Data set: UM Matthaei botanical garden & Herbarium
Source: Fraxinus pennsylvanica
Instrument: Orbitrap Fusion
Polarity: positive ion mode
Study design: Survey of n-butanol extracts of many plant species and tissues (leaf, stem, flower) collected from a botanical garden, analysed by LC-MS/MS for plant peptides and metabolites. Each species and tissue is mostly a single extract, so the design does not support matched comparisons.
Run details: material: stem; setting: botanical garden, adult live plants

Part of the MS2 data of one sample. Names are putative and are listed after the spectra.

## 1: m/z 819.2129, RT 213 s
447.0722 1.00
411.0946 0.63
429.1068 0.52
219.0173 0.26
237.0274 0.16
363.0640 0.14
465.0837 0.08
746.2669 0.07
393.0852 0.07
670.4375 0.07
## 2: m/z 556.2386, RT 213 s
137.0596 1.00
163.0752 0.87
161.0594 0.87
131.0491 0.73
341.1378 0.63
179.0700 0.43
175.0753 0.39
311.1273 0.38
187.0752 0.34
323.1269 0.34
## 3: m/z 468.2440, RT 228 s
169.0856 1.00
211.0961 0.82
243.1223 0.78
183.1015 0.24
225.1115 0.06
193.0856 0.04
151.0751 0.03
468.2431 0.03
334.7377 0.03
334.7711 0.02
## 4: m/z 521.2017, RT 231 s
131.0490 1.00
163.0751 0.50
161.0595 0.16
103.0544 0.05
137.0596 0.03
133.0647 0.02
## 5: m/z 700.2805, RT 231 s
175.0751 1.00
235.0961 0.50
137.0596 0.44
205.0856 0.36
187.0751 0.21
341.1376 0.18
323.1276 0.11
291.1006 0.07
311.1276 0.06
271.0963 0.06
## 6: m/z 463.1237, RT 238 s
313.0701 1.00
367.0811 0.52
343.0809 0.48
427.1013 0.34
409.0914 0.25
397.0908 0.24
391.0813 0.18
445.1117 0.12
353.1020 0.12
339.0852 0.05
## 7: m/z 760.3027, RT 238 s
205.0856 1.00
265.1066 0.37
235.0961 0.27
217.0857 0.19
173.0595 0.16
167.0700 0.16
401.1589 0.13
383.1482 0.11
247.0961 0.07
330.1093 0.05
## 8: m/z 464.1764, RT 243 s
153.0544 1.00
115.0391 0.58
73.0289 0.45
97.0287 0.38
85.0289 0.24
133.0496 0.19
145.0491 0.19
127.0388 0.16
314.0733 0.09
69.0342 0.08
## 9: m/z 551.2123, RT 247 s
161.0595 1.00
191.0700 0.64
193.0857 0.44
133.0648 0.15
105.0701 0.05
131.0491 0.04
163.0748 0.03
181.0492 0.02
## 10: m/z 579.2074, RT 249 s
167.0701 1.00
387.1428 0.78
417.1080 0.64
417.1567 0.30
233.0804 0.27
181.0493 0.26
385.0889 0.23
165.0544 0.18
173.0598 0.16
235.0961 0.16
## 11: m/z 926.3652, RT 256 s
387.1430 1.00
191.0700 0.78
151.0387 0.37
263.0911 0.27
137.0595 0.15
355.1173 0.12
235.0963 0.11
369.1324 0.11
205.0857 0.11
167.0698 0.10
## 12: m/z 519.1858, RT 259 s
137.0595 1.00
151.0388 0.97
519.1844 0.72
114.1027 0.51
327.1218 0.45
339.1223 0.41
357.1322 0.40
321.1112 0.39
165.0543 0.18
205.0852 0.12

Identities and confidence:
1 (819.2129): Not annotated.
2 (556.2386): The ion is C26H38NO12+.
Peak formulas, by exact mass: 187.0752 = C12H11O2+ | 179.0700 = C10H11O3+ | 175.0753 = C11H11O2+ | 163.0752 = C10H11O2+ | 161.0594 = C10H9O2+ | 137.0596 = C8H9O2+ | 131.0491 = C9H7O+
3 (468.2440): Level 4: C20H34O11 | [M+NH4]+.
Peak formulas, by exact mass: 468.2431 = C20H38NO11+ precursor | 243.1223 = C12H19O5+ | 225.1115 = C12H17O4+ | 211.0961 = C11H15O4+ | 183.1015 = C10H15O3+ | 169.0856 = C9H13O3+
4 (521.2017): The ion is C26H33O11+.
Peak formulas, by exact mass: 163.0751 = C10H11O2+ | 161.0595 = C10H9O2+ | 131.0490 = C9H7O+ | 103.0544 = C8H7+
5 (700.2805): Pinoresinol diglucoside, C32H42O16, [M+NH4]+, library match (level 2). SMILES COc1cc(C2OCC3C(c4ccc(OC5OC(CO)C(O)C(O)C5O)c(OC)c4)OCC23)ccc1OC1OC(CO)C(O)C(O)C1O No standard was run, so an isomer is possible.
Peak formulas, by exact mass: 341.1376 = C20H21O5+ | 323.1276 = C20H19O4+ | 311.1276 = C19H19O4+ | 291.1006 = C19H15O3+ | 271.0963 = C16H15O4+ | 235.0961 = C13H15O4+ | 205.0856 = C12H13O3+ | 187.0751 = C12H11O2+ | 175.0751 = C11H11O2+ | 137.0596 = C8H9O2+
6 (463.1237): The ion is C22H23O11+.
Peak formulas, by exact mass: 445.1117 = C22H21O10+ (H2O lost) | 427.1013 = C22H19O9+ (2 H2O lost) | 409.0914 = C22H17O8+ (3 H2O lost) | 397.0908 = C21H17O8+ (CH6O3 lost) | 391.0813 = C22H15O7+ (H8O4 lost) | 367.0811 = C20H15O7+ (C2H8O4 lost) | 353.1020 = C20H17O6+ | 343.0809 = C18H15O7+ | 339.0852 = C19H15O6+ | 313.0701 = C17H13O6+
7 (760.3027): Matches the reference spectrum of Eleutheroside E. Formula C34H46O18, ion [M+NH4]+, structure O(C)c1cc(C2OCC3C(c4cc(OC)c(OC5OC(CO)C(O)C(O)C5O)c(OC)c4)OCC23)cc(OC)c1OC1OC(CO)C(O)C(O)C1O. Stereochemistry is not determined.
Peak formulas, by exact mass: 401.1589 = C22H25O7+ | 383.1482 = C22H23O6+ | 265.1066 = C14H17O5+ | 247.0961 = C14H15O4+ | 235.0961 = C13H15O4+ | 217.0857 = C13H13O3+ | 205.0856 = C12H13O3+ | 173.0595 = C11H9O2+ | 167.0700 = C9H11O3+
8 (464.1764): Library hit: Gaultherin; C19H26O12; [M+NH4]+; COC(=O)c1ccccc1OC1OC(COC2OCC(O)C(O)C2O)C(O)C(O)C1O. Stereochemistry is not determined.
Peak formulas, by exact mass: 153.0544 = C8H9O3+ | 145.0491 = C6H9O4+ | 133.0496 = C5H9O4+ | 127.0388 = C6H7O3+ | 115.0391 = C5H7O3+ | 97.0287 = C5H5O2+ | 85.0289 = C4H5O2+ | 73.0289 = C3H5O2+ | 69.0342 = C4H5O+
9 (551.2123): Level 3: related to the [M+H-H2O]+ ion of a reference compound, COc1ccc(C(OC2OC(CO)C(O)C(O)C2O)C(CO)Oc2ccc(C=CCO)cc2OC)cc1O, with +CH2O (+30.0106 Da). Ion formula C27H35O12+. The link is tentative.
Peak formulas, by exact mass: 193.0857 = C11H13O3+ | 191.0700 = C11H11O3+ | 181.0492 = C9H9O4+ | 163.0748 = C10H11O2+ | 161.0595 = C10H9O2+ | 133.0648 = C9H9O+ | 131.0491 = C9H7O+ | 105.0701 = C8H9+
10 (579.2074): The ion is C28H35O13+.
Ranked candidates for C28H36O14 [M+H-H2O]+: COc1cc(C2OCC3(OC4OC(CO)C(O)C(O)C4O)C(c4cc(OC)c(O)c(OC)c4)OCC23)cc(OC)c1O (15%) | something else (85%)
Peak formulas, by exact mass: 387.1428 = C21H23O7+ | 235.0961 = C13H15O4+ | 233.0804 = C13H13O4+ | 181.0493 = C9H9O4+ | 173.0598 = C11H9O2+ | 167.0701 = C9H11O3+ | 165.0544 = C9H9O3+
11 (926.3652): Likely formula C43H56O21 ([M+NH4]+, ion C43H60NO21+).
Ranked candidates for C43H56O21 [M+NH4]+: COc1cc(C(O)C(CO)Oc2c(OC)cc(C3OCC4C(c5ccc(OC6OC(CO)C(O)C(O)C6O)c(OC)c5)OCC34)cc2OC)ccc1OC1OC(CO)C(O)C(O)C1O (11%) | something else (89%)
Peak formulas, by exact mass: 387.1430 = C21H23O7+ | 369.1324 = C21H21O6+ | 355.1173 = C20H19O6+ | 263.0911 = C14H15O5+ | 235.0963 = C13H15O4+ | 205.0857 = C12H13O3+ | 191.0700 = C11H11O3+ | 167.0698 = C9H11O3+ | 151.0387 = C8H7O3+ | 137.0595 = C8H9O2+
12 (519.1858): The ion is C26H31O11+.
Peak formulas, by exact mass: 519.1844 = C26H31O11+ precursor | 357.1322 = C20H21O6+ | 339.1223 = C20H19O5+ | 327.1218 = C19H19O5+ | 321.1112 = C20H17O4+ | 205.0852 = C12H13O3+ | 165.0543 = C9H9O3+ | 151.0388 = C8H7O3+ | 137.0595 = C8H9O2+
